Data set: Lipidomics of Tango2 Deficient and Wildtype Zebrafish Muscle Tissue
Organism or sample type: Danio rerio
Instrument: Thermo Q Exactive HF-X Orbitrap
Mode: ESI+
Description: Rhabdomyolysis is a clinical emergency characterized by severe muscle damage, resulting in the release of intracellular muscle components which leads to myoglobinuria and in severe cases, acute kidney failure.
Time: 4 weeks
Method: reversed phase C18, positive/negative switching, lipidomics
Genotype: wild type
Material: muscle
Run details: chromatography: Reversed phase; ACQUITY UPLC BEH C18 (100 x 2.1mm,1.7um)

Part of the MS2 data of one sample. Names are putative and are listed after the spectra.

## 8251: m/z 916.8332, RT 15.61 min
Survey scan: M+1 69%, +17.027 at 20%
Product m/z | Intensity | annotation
621.584 | 100 | C40H77O4+
95.086 | 90 | C7H11+
81.070 | 73 | C6H9+
643.565 | 71 | 
617.548 | 57 | 
573.487 | 56 | 
603.536 | 54 | C39H71O4+
109.102 | 52 | C8H13+
83.086 | 50 | C6H11+
71.086 | 49 | C5H11+
121.102 | 42 | C9H13+
67.055 | 40 | C5H7+
619.569 | 39 | C40H75O4+
97.102 | 36 | C7H13+
## 8252: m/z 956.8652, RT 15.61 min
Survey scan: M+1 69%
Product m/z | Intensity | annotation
657.582 | 100 | C43H77O4+
659.600 | 88 | C43H79O4+
601.521 | 87 | C39H69O4+
95.086 | 76 | C7H11+
81.071 | 74 | C6H9+
67.055 | 52 | C5H7+
109.101 | 49 | C8H13+
83.086 | 44 | C6H11+
69.071 | 36 | C5H9+
629.544 | 32 | 
97.102 | 29 | C7H13+
121.101 | 26 | C9H13+
123.117 | 23 | C9H15+
135.117 | 21 | C10H15+
## 8253: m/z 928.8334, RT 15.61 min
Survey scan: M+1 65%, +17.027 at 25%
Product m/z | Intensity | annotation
81.070 | 100 | C6H9+
95.086 | 96 | C7H11+
71.086 | 74 | C5H11+
607.569 | 74 | C39H75O4+
83.086 | 70 | C6H11+
67.055 | 64 | C5H7+
109.102 | 60 | C8H13+
85.102 | 51 | C6H13+
635.598 | 48 | C41H79O4+
341.307 | 47 | C21H41O3+
627.529 | 43 | 
105.070 | 43 | C8H9+
91.055 | 42 | C7H7+
629.549 | 42 | 

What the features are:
8251 (916.8332): triacylglycerol; TG 55:3; C58H106O6; [M+NH4]+.
8252 (956.8652): Lipid: TG 58:4 (C61H110O6, [M+NH4]+).
8253 (928.8334): Level 3: TG 56:4 | C59H106O6 | [M+NH4]+. Only the total of carbons and double bonds is known.
